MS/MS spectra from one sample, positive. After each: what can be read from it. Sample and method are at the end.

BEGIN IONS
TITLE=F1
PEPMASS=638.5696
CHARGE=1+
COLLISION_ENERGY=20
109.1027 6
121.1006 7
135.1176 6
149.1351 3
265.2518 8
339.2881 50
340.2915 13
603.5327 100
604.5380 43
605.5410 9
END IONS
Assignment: Head-group and chain ions give diacylglycerol: DG 18:1_18:1, C39H72O5, [M+NH4]+. Double-bond positions are not determined. Retention time: 345 s.
Peak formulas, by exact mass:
- 121.1006 C9H13+
- 135.1176 C10H15+
- 265.2518 C18H33O+
- 339.2881 C21H39O3+
- 603.5327 C39H71O4+ loss of H2O + NH3

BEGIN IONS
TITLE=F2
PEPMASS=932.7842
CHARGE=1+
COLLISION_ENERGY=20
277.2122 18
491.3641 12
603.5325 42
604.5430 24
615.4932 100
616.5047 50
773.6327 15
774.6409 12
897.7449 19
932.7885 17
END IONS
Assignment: C57H102O8, [M+NH4]+: TG 54:4;O2 or an isomer (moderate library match). Compound class: triacylglycerol. Retention time: 392 s.
Peak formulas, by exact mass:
- 603.5325 C39H71O4+
- 616.5047 C39H68O5+•
- 932.7885 precursor

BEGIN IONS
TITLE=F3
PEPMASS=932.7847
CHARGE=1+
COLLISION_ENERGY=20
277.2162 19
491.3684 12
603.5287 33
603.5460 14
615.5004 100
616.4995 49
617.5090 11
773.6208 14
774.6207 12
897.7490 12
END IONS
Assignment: C57H102O8, [M+NH4]+: TG 54:4;O2 or an isomer (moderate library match). Only the total of carbons and double bonds is known. (triacylglycerol). Retention time: 390 s.
Peak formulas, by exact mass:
- 277.2162 C18H29O2+
- 615.5004 C39H67O5+

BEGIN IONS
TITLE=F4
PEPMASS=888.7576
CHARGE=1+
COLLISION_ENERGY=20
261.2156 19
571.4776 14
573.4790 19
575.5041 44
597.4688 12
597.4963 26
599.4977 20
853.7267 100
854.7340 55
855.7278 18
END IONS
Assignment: The ion is C55H102NO7+. Likely class: Glycerolipids. Confidence 0.99. Retention time: 410 s.
Peak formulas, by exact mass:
- 575.5041 C37H67O4+
- 597.4688 C35H65O7+
- 853.7267 C55H97O6+ loss of H2O + NH3
- 854.7340 C55H98O6+•
- 855.7278 C54H97NO6+•

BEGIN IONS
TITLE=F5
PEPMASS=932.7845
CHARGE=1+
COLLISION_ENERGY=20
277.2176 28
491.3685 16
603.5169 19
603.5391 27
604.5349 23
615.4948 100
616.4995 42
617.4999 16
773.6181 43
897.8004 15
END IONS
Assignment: The ion is C57H106NO8+. Confidence 0.92. Retention time: 393 s.
Peak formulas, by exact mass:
- 277.2176 C18H29O2+
- 491.3685 C37H47+
- 603.5169 C35H71O7+
- 615.4948 C39H67O5+
- 773.6181 C47H83NO7+•

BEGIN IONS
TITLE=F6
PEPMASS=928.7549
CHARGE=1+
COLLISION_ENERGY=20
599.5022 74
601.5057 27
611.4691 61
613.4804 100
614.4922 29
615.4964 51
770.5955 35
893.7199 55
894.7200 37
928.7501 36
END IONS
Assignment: The ion is C57H102NO8+. Confidence 0.97. Retention time: 356 s.
Peak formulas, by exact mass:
- 599.5022 C39H67O4+
- 601.5057 C35H69O7+
- 611.4691 C39H63O5+
- 613.4804 C39H65O5+
- 614.4922 C39H66O5+•
- 615.4964 C39H67O5+
- 770.5955 C47H80NO7+
- 893.7199 C57H97O7+ loss of H2O + NH3
- 894.7200 C56H96NO7+ loss of CH6O
- 928.7501 precursor

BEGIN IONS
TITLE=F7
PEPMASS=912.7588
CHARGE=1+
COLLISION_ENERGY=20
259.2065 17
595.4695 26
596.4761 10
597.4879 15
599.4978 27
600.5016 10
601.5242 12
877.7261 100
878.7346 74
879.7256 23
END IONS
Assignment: C57H98O7, [M+NH4]+: TG 54:6;O or an isomer (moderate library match). (triacylglycerol). Retention time: 400 s.
Peak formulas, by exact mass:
- 259.2065 C18H27O+
- 595.4695 C39H63O4+
- 597.4879 C39H65O4+
- 877.7261 C57H97O6+ loss of H2O + NH3
- 878.7346 C57H98O6+•

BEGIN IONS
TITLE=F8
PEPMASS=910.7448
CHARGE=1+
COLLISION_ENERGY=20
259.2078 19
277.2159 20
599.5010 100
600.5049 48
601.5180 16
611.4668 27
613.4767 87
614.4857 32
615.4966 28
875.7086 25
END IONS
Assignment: Level 3: C57H96O7 | [M+NH4]+ | TG 54:7;O or isomer. Compound class: triacylglycerol. Retention time: 412 s.
Peak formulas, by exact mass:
- 277.2159 C18H29O2+
- 599.5010 C39H67O4+
- 615.4966 C39H67O5+
- 875.7086 C57H95O6+ loss of H2O + NH3

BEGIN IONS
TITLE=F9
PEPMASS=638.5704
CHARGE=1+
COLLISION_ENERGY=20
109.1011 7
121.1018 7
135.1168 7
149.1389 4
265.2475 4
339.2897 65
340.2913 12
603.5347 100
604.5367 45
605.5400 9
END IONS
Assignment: Level 3: DG 18:1_18:1 | C39H72O5 | [M+NH4]+. Retention time: 344 s.
Peak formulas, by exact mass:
- 109.1011 C8H13+
- 121.1018 C9H13+
- 135.1168 C10H15+
- 339.2897 C21H39O3+
- 603.5347 C39H71O4+ loss of H2O + NH3

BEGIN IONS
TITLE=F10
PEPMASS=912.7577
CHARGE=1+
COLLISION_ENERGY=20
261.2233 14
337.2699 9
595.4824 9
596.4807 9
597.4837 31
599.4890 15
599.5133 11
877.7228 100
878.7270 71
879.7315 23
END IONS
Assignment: The ion is C57H102NO7+. Likely class: Glycerolipids. Confidence 0.99. Retention time: 398 s.
Peak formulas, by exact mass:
- 599.4890 C35H67O7+
- 877.7228 C57H97O6+ loss of H2O + NH3
- 878.7270 C56H96NO6+ loss of CH6O

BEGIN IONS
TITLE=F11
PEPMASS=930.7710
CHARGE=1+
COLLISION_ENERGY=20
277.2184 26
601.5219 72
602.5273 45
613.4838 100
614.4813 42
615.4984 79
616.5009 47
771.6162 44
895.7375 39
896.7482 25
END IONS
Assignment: The ion is C57H104NO8+. Likely class: Glycerolipids. Confidence 0.98. Retention time: 373 s.
Peak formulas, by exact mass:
- 601.5219 C39H69O4+
- 602.5273 C39H70O4+•
- 613.4838 C39H65O5+
- 614.4813 C38H64NO5+
- 615.4984 C39H67O5+
- 771.6162 C48H83O7+
- 895.7375 C57H99O7+ loss of H2O + NH3
- 896.7482 C57H100O7+•

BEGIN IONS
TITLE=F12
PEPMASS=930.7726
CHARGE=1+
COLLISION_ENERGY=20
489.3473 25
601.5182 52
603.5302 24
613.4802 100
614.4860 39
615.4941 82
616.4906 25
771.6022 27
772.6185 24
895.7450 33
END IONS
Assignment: The ion is C57H104NO8+. Likely class: Glycerolipids. Confidence 0.98. Retention time: 372 s.
Peak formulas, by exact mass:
- 489.3473 C29H47NO5+•
- 601.5182 C39H69O4+
- 613.4802 C39H65O5+
- 771.6022 C47H81NO7+•
- 772.6185 C48H84O7+•

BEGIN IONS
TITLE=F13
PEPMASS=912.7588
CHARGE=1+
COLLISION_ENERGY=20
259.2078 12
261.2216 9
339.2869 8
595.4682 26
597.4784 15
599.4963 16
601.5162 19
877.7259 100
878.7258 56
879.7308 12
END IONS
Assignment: The ion is C57H102NO7+. Likely class: Glycerolipids. Confidence 0.95. Retention time: 401 s.
Peak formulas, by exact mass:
- 261.2216 C18H29O+
- 597.4784 C38H63NO4+•
- 601.5162 C39H69O4+
- 877.7259 C57H97O6+ loss of H2O + NH3
- 878.7258 C56H96NO6+ loss of CH6O

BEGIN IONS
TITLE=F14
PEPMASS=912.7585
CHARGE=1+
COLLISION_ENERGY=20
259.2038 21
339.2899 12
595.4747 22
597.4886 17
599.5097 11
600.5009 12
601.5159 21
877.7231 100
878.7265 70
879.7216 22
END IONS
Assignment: The ion is C57H102NO7+. Likely class: Glycerolipids. Confidence 0.95. Retention time: 401 s.
Peak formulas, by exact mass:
- 339.2899 C21H39O3+
- 595.4747 C39H63O4+
- 597.4886 C39H65O4+
- 600.5009 C38H66NO4+
- 601.5159 C39H69O4+
- 877.7231 C57H97O6+ loss of H2O + NH3
- 878.7265 C56H96NO6+ loss of CH6O

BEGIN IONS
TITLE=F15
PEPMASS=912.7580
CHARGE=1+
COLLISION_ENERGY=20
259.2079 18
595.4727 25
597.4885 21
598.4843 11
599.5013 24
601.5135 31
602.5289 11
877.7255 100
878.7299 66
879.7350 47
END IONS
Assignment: The ion is C57H102NO7+. Likely class: Glycerolipids. Confidence 0.99. Retention time: 406 s.
Peak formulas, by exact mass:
- 595.4727 C39H63O4+
- 597.4885 C39H65O4+
- 598.4843 C38H64NO4+
- 599.5013 C39H67O4+
- 602.5289 C39H70O4+•
- 877.7255 C57H97O6+ loss of H2O + NH3
- 879.7350 C56H97NO6+•

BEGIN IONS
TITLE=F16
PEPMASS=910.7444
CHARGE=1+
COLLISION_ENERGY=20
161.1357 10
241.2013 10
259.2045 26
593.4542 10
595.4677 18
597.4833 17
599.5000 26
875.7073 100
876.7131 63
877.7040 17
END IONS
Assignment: The ion is C57H100NO7+. Likely class: Glycerolipids. Confidence 0.99. Retention time: 385 s.
Peak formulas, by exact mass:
- 259.2045 C18H27O+
- 593.4542 C39H61O4+
- 599.5000 C39H67O4+
- 875.7073 C57H95O6+ loss of H2O + NH3
- 876.7131 C56H94NO6+ loss of CH6O

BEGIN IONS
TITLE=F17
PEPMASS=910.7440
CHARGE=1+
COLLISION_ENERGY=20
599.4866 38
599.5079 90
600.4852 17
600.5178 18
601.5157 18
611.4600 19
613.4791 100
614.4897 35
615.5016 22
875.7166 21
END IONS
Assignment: C57H100NO7+; most likely C57H96O7 as [M+NH4]+. No structure assigned. Likely class: Glycerolipids. Confidence 0.92. Retention time: 411 s.
Peak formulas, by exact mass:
- 599.4866 C35H67O7+
- 600.4852 C34H66NO7+
- 600.5178 C35H70NO6+
- 601.5157 C39H69O4+
- 613.4791 C39H65O5+
- 614.4897 C39H66O5+•
- 615.5016 C39H67O5+
- 875.7166 C57H95O6+ loss of H2O + NH3

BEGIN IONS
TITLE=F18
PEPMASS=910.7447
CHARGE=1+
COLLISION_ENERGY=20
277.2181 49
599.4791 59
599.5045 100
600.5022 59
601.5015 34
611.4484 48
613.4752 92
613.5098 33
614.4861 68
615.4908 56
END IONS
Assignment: The ion is C55H101NNaO7+. This ion alone may not settle the call. Confidence 0.97. Retention time: 410 s.
Peak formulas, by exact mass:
- 600.5022 C38H66NO4+
- 601.5015 C35H69O7+
- 611.4484 C36H62NNaO5+•
- 613.5098 C39H67NO4+•
- 614.4861 C37H67NaO5+•

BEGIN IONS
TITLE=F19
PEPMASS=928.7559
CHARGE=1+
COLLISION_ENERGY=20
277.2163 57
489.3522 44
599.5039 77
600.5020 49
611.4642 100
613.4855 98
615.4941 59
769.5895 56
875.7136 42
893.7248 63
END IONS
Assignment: The ion is C57H102NO8+. Likely class: Glycerolipids. Confidence 0.94. Retention time: 354 s.
Peak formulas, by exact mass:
- 277.2163 C18H29O2+
- 489.3522 C37H45+
- 599.5039 C39H67O4+
- 600.5020 C38H66NO4+
- 611.4642 C39H63O5+
- 613.4855 C39H65O5+
- 769.5895 C47H79NO7+•
- 875.7136 C57H95O6+ loss of 2 H2O + NH3
- 893.7248 C57H97O7+ loss of H2O + NH3

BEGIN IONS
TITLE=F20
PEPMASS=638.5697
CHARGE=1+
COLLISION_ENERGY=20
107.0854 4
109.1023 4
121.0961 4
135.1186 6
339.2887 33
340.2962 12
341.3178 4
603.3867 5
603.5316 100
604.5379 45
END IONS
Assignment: Head-group and chain ions give diacylglycerol: DG 18:1_18:1, C39H72O5, [M+NH4]+. Retention time: 348 s.
Peak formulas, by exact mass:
- 339.2887 C21H39O3+
- 603.5316 C39H71O4+ loss of H2O + NH3

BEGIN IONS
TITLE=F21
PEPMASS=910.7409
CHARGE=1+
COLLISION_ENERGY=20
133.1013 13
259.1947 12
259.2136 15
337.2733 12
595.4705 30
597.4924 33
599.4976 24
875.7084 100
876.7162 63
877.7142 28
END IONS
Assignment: The ion is C57H100NO7+. Likely class: Glycerolipids. Confidence 0.99. Retention time: 383 s.
Peak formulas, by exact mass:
- 133.1013 C10H13+
- 259.1947 C17H25NO+•
- 337.2733 C21H37O3+
- 595.4705 C39H63O4+
- 875.7084 C57H95O6+ loss of H2O + NH3
- 876.7162 C57H96O6+•

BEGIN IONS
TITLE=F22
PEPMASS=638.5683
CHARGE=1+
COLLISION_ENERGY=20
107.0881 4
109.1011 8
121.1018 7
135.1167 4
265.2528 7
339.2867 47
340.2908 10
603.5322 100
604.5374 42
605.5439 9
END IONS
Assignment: Fragments are those of a diacylglycerol. Mass fits DG 18:1_18:1, C39H72O5, as [M+NH4]+. Retention time: 346 s.
Peak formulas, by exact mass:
- 109.1011 C8H13+
- 121.1018 C9H13+
- 265.2528 C18H33O+
- 603.5322 C39H71O4+ loss of H2O + NH3

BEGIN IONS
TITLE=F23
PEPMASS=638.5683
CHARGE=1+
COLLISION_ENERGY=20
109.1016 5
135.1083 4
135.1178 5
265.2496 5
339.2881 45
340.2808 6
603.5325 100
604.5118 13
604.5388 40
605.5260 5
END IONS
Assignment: Fragments are those of a diacylglycerol. Mass fits DG 18:1_18:1, C39H72O5, as [M+NH4]+. Retention time: 347 s.
Peak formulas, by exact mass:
- 109.1016 C8H13+
- 135.1178 C10H15+
- 339.2881 C21H39O3+
- 603.5325 C39H71O4+ loss of H2O + NH3

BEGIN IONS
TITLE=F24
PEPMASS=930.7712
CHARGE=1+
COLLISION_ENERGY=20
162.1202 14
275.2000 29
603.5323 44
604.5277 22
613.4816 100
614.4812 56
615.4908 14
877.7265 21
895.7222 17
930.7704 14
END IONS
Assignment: The ion is C57H104NO8+. Likely class: Glycerolipids. Confidence 0.97. Retention time: 382 s.
Peak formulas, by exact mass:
- 275.2000 C18H27O2+
- 603.5323 C39H71O4+
- 613.4816 C39H65O5+
- 614.4812 C38H64NO5+
- 877.7265 C57H97O6+ loss of 2 H2O + NH3
- 930.7704 precursor

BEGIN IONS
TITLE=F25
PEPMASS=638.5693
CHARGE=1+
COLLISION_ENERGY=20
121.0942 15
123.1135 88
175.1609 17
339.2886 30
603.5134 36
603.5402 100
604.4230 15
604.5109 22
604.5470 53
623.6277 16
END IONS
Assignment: DG 18:1_18:1, C39H72O5, [M+NH4]+; diacylglycerol by its class-specific fragments. Retention time: 350 s.
Peak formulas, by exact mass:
- 339.2886 C21H39O3+

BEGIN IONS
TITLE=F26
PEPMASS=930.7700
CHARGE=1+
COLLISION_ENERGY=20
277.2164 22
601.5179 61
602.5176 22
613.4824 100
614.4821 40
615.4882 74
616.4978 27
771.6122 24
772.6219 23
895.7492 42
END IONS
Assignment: The ion is C57H104NO8+. Likely class: Glycerolipids. Confidence 0.98. Retention time: 374 s.
Peak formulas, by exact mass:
- 277.2164 C18H29O2+
- 601.5179 C39H69O4+
- 602.5176 C38H68NO4+
- 613.4824 C39H65O5+
- 615.4882 C38H65NO5+•
- 771.6122 C48H83O7+
- 772.6219 C48H84O7+•

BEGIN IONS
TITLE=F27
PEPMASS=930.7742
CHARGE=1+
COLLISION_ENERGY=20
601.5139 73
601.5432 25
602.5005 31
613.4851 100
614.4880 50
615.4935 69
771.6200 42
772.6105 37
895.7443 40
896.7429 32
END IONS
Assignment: The ion is C57H104NO8+. Likely class: Glycerolipids. Confidence 0.98. Retention time: 375 s.
Peak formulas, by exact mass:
- 602.5005 C34H68NO7+
- 613.4851 C39H65O5+
- 772.6105 C47H82NO7+
- 895.7443 C57H99O7+ loss of H2O + NH3
- 896.7429 C57H100O7+•

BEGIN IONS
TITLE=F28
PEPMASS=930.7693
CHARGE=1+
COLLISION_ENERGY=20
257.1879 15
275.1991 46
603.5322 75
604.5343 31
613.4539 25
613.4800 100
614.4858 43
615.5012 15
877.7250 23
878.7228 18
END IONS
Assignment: The ion is C57H104NO8+. Likely class: Glycerolipids. Confidence 0.97. Retention time: 384 s.
Peak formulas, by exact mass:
- 275.1991 C18H27O2+
- 603.5322 C39H71O4+
- 613.4539 C34H63NO8+•
- 613.4800 C39H65O5+
- 615.5012 C39H67O5+
- 877.7250 C57H97O6+ loss of 2 H2O + NH3
- 878.7228 C56H96NO6+ loss of CH8O2

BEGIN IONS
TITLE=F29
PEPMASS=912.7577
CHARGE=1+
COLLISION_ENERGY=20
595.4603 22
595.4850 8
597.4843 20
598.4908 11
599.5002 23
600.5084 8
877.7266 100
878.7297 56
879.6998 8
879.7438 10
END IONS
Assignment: The ion is C57H102NO7+. Likely class: Glycerolipids. Confidence 0.90. Retention time: 399 s.
Peak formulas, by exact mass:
- 597.4843 C39H65O4+
- 599.5002 C39H67O4+
- 877.7266 C57H97O6+ loss of H2O + NH3

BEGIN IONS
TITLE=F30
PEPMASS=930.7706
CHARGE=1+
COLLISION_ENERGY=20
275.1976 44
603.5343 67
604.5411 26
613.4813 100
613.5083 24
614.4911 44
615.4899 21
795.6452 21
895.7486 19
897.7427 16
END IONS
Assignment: The ion is C57H104NO8+. Likely class: Glycerolipids. Confidence 0.97. Retention time: 385 s.
Peak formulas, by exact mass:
- 603.5343 C39H71O4+
- 604.5411 C39H72O4+•
- 613.4813 C39H65O5+
- 613.5083 C39H67NO4+•
- 614.4911 C39H66O5+•
- 897.7427 C56H99NO7+•

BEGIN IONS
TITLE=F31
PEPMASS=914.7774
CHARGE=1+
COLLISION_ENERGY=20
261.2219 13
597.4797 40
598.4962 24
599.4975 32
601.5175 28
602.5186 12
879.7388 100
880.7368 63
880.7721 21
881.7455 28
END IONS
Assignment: The ion is C57H104NO7+. Likely class: Glycerolipids. Confidence 0.98. Retention time: 414 s.
Peak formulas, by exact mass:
- 261.2219 C18H29O+
- 598.4962 C39H66O4+•
- 601.5175 C39H69O4+
- 879.7388 C57H99O6+ loss of H2O + NH3
- 880.7368 C56H98NO6+ loss of CH6O

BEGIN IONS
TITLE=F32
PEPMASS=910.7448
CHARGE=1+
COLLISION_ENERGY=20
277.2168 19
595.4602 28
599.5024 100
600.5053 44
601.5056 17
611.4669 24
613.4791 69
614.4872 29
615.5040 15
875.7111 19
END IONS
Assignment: The ion is C57H100NO7+. Likely class: Glycerolipids. Confidence 1.00. Retention time: 412 s.
Peak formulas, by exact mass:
- 277.2168 C18H29O2+
- 599.5024 C39H67O4+
- 611.4669 C39H63O5+
- 613.4791 C39H65O5+
- 614.4872 C39H66O5+•
- 875.7111 C57H95O6+ loss of H2O + NH3

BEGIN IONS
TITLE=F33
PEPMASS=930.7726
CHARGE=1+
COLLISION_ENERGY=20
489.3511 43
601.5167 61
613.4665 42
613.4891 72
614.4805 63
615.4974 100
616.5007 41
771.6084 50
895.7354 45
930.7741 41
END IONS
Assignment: The ion is C57H104NO8+. Likely class: Glycerolipids. Confidence 0.98. Retention time: 372 s.
Peak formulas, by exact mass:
- 489.3511 C37H45+
- 601.5167 C39H69O4+
- 613.4665 C35H65O8+
- 614.4805 C38H64NO5+
- 615.4974 C39H67O5+
- 895.7354 C57H99O7+ loss of H2O + NH3
- 930.7741 precursor

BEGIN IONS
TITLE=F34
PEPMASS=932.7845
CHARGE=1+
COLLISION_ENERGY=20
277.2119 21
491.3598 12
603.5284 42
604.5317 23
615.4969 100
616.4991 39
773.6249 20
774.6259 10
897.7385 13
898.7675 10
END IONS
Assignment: The ion is C57H106NO8+. Confidence 0.92. Retention time: 393 s.
Peak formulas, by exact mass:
- 491.3598 C26H51O8+
- 604.5317 C38H70NO4+
- 615.4969 C39H67O5+
- 773.6249 C48H85O7+
- 898.7675 C57H102O7+•

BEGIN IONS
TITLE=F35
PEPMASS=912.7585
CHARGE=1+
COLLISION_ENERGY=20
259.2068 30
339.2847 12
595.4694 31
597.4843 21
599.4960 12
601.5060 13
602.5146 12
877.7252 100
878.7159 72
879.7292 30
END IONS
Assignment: The ion is C57H102NO7+. Likely class: Glycerolipids. Confidence 0.95. Retention time: 401 s.
Peak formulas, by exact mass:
- 259.2068 C18H27O+
- 595.4694 C39H63O4+
- 597.4843 C39H65O4+
- 601.5060 C35H69O7+
- 602.5146 C38H68NO4+
- 877.7252 C57H97O6+ loss of H2O + NH3

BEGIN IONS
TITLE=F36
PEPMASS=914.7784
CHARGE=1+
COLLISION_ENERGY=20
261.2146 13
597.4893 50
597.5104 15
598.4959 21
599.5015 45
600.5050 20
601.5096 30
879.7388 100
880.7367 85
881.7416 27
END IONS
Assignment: The ion is C57H104NO7+. Likely class: Glycerolipids. Confidence 0.99. Retention time: 412 s.
Peak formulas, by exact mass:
- 597.4893 C39H65O4+
- 597.5104 C36H69O6+
- 598.4959 C39H66O4+•
- 599.5015 C39H67O4+
- 601.5096 C38H67NO4+•
- 879.7388 C57H99O6+ loss of H2O + NH3
- 880.7367 C56H98NO6+ loss of CH6O

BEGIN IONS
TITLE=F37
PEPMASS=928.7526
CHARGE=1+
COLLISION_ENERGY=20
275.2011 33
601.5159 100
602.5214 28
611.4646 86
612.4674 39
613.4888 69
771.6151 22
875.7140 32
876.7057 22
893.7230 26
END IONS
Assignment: The ion is C57H102NO8+. Likely class: Glycerolipids. Confidence 0.98. Retention time: 365 s.
Peak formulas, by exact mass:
- 275.2011 C18H27O2+
- 601.5159 C39H69O4+
- 611.4646 C39H63O5+
- 771.6151 C48H83O7+
- 875.7140 C57H95O6+ loss of 2 H2O + NH3
- 876.7057 C56H94NO6+ loss of CH8O2
- 893.7230 C57H97O7+ loss of H2O + NH3

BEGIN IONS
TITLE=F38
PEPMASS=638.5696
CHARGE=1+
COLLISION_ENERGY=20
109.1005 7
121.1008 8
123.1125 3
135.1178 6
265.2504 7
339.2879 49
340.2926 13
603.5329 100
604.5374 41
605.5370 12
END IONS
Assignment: Lipid: DG 18:1_18:1 (C39H72O5, [M+NH4]+). Retention time: 345 s.
Peak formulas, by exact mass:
- 109.1005 C8H13+
- 121.1008 C9H13+
- 135.1178 C10H15+
- 339.2879 C21H39O3+
- 603.5329 C39H71O4+ loss of H2O + NH3
- 605.5370 C38H71NO4+•

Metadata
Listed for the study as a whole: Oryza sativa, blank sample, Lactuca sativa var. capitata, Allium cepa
MS platform: Waters Xevo G2 Q-Tof
This injection: cultivar: Kizakino natane; tissue: seed; organism: Brassica napus
Project: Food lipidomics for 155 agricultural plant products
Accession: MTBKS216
